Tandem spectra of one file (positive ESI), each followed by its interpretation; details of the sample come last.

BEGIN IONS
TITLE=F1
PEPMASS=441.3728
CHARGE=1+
95.0854 23 C7H11+
121.1010 17 C9H13+
135.1167 39 C10H15+
147.1172 24 C11H15+
149.1326 22 C11H17+
163.1484 25 C12H19+
175.1477 23 C13H19+
177.1631 15 C13H21+
195.1763 17
201.1650 16
203.1809 29
215.1819 21
217.1978 15
219.1767 24
221.1892 26 C15H25O+
229.1971 19
233.1906 16 C16H25O+
247.2072 30
411.3592 15 C29H47O+ (loss of CH2O)
423.3622 49 C30H47O+ (loss of H2O)
424.3603 16
441.3716 100 precursor
END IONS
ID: Ion formula C30H49O2+; adduct and structure open. Class: Prenol lipids. RT = 6.6 min

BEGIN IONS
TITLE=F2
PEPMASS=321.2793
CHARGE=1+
79.0552 4
81.0703 10 C6H9+
95.0485 5 C6H7O+
95.0854 15 C7H11+
107.0846 3 C8H11+
121.1019 9 C9H13+
133.0654 5 C9H9O+ (loss of C12H28O)
133.1018 11
135.0651 3
135.1180 8
161.1215 3
165.1611 4
167.1419 3 C11H19O+ (loss of C10H18O)
171.1138 3
187.1440 4
189.1632 7 C14H21+ (loss of C7H16O2)
192.1507 3 C13H20O+•
224.0898 3
243.1606 3
285.2689 4
319.2640 5
321.2781 100 precursor
END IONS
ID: Ion formula C21H37O2+; adduct and structure open. RT = 6.8 min.
Candidates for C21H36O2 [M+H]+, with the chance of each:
35% pregnanediol, CC(O)C1CCC2C3CCC4CC(O)CCC4(C)C3CCC12C
10% CC(O)C1CCC2C3CCC4CC(C)(O)CCC4C3CCC12C
9% CCC12CCC(O)CC1CCC1C3CCC(OC)C3(C)CCC12
46% none of these

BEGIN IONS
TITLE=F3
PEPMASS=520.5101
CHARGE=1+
81.0674 8
93.0733 10
115.1136 9
177.1046 8
203.1753 10
252.2812 8
262.8923 9
264.2280 11
264.2688 100 C18H34N+
265.2717 17
270.3009 6
282.2848 11
284.2900 6
399.3604 7
432.4420 6
478.1808 8
479.3316 14
489.2362 9
491.4907 6
517.3302 34
518.3099 8
520.5133 47 precursor
END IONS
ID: Ion formula C34H66NO2+; adduct and structure open. Class: Sphingolipids. RT = 9.9 min

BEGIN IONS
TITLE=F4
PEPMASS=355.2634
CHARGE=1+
81.0716 8
107.0852 7 C8H11+
119.0868 8
121.1027 12
133.1012 6
143.0856 6 C11H11+
145.1021 17
147.1166 8 C11H15+
161.1322 10 C12H17+ (loss of C12H18O2)
185.1317 9 C14H17+ (loss of C10H18O2)
199.1487 8 C15H19+ (loss of C9H16O2)
201.1631 11 C15H21+ (loss of C9H14O2)
211.1501 7
213.1609 7
215.1802 33 C16H23+ (loss of C8H12O2)
227.1784 7 C17H23+ (loss of C7H12O2)
247.1698 9 C16H23O2+ (loss of C8H12)
261.1815 8
309.2583 36 C23H33+ (loss of CH2O2)
319.2434 10 C24H31+ (loss of 2 H2O)
337.2506 24 C24H33O+ (loss of H2O)
355.2640 100 precursor
END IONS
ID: Ion formula C24H35O2+; adduct and structure open. Class: Steroids and steroid derivatives. RT = 6.6 min

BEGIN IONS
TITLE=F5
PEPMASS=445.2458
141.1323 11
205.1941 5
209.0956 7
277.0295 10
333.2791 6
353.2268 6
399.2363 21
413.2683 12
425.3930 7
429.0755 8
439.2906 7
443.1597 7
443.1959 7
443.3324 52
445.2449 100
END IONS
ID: Unassigned. RT = 9.7 min

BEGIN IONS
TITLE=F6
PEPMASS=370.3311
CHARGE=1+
83.0854 6 C6H11+
86.0965 60 C5H12N+
88.0762 5 C4H10NO+
95.0871 11
109.1015 6 C8H13+
118.0900 8
125.0937 5
132.1025 100 C6H14NO2+
137.1343 6
148.1196 5
149.1328 7 C11H17+
163.1498 6
175.1225 6
247.2438 5
290.2959 8
298.2831 5
311.3298 8 C21H43O+ (loss of CHNO2)
323.3642 5
324.3281 12
352.3163 9
368.4200 7
370.3344 32 precursor
END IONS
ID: Ion formula C22H44NO3+; adduct and structure open. RT = 7.5 min

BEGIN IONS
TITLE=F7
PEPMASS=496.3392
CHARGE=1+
80.0557 9
89.0595 18
104.1084 41
124.9985 9 C2H6O4P+
133.0856 23
147.1134 9
155.0079 14
165.0877 9
166.0634 7 C5H13NO3P+
173.0208 18 C3H10O6P+
177.1139 20
184.0730 73 C5H15NO4P+
185.0006 7 C7H6O4P+
221.1441 7
265.1673 13 C15H23NO3+•
303.2440 8
375.2252 9
417.2426 12
436.2412 12
478.3341 11
481.3269 8
496.3391 100 precursor
END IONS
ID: Ion formula C24H51NO7P+; adduct and structure open. Class: Glycerophospholipids. RT = 5.8 min

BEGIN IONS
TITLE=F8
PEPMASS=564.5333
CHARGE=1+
226.1110 9
264.2690 67 C18H34N+
265.2742 15
281.3045 13
282.2803 76 C18H36NO+
299.3041 11
310.3105 12 C20H40NO+
311.3138 11
334.1263 9
417.2687 14
515.3229 14
528.5125 13 C36H66NO+ (loss of 2 H2O)
546.5281 75
547.4670 10
547.5259 21
548.5515 13
561.3246 100
561.5067 20
562.2566 14
562.3279 84
562.3849 9
562.5168 10
END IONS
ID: ceramide; Cer 18:1;O2/18:1; C36H69NO3; [M+H]+. Double-bond positions are not determined. RT = 9.9 min

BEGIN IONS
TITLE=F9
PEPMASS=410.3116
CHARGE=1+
85.1017 11 C6H13+
87.0421 11
89.0598 20 C4H9O2+
103.0386 56 C4H7O3+
103.0742 25 C5H11O2+
121.0882 16
130.0891 8
131.0722 19
132.0686 7
133.0869 18
185.1876 7
207.1237 22 C12H17NO2+•
208.1287 7
230.2289 8
235.1174 20
243.1948 8
253.1280 100 C10H21O7+ (loss of C10H23N)
347.2799 18 C19H39O5+ (loss of CH5NO2)
367.3324 9
393.2878 87
394.2954 16
410.3139 30 precursor
END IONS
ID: Ion formula C20H44NO7+; adduct and structure open. RT = 5.9 min

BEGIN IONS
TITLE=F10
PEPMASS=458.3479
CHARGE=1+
85.1004 7 C6H13+
89.0602 12
103.0378 4 C4H7O3+
109.1041 4
121.0651 29 C8H9O+
127.1470 7 C9H19+
133.0856 38
135.1177 4
165.0920 80
166.0953 6
177.1122 5
209.1189 6
227.1275 8 C12H19O4+
247.2046 12 C17H27O+
269.1546 4
291.2287 5
315.1819 80
316.1897 8
335.2592 6
441.3224 100 C25H45O6+ (loss of NH3)
442.3237 21
458.3503 27 precursor
END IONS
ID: Ion C25H48NO6+, likely [M+NH4]+ of C25H44O6; structure open. Class: Benzene and substituted derivatives. RT = 6.4 min.
Candidates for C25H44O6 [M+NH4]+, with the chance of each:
50% CCCCCCC(C)(C)c1ccc(OCCOCCOCCOCCOCCO)cc1
6% CCCCCCCCCc1ccc(OCCOCCOCCOCCOCCO)cc1
4% CCC(C)CCC(CC)c1ccc(OCCOCCOCCOCCOCCO)cc1
4% CCCCCC(C)(CC)c1ccc(OCCOCCOCCOCCOCCO)cc1
36% none of these

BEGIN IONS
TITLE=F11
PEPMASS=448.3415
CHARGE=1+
109.1018 6 C8H13+
121.1011 8 C9H13+
135.1201 6
145.1010 9 C11H13+
159.1161 5 C12H15+
185.1271 5
189.1649 6
213.1606 5
229.1608 14
231.1750 5 C16H23O+
257.1939 5
269.1873 7
271.2061 11 C19H27O+ (loss of C8H19NO3)
343.2641 5 C23H35O2+ (loss of C4H11NO2)
371.2433 7
395.2960 25 C27H39O2+ (loss of 2 H2O + NH3)
396.2887 9 C26H38NO2+ (loss of CH8O2)
413.3040 100 C27H41O3+ (loss of H2O + NH3)
414.3093 33
431.3126 25 C27H43O4+ (loss of NH3)
432.3212 6
448.3415 19 precursor
END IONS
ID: Ion formula probably C27H46NO4+. RT = 6.0 min

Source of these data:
Organism or sample type: Homo sapiens
Instrument: maXis
Preparation in this study: Dry fecal swabs extracted in 90% ethanol, resuspended in 50% methanol; reverse-phase C18 LC, positive electrospray, qTOF (maXis).
Study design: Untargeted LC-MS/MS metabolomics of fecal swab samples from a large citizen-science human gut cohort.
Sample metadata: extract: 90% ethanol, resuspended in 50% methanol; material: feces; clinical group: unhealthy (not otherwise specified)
Title: AmericanGut3K dataset
Repository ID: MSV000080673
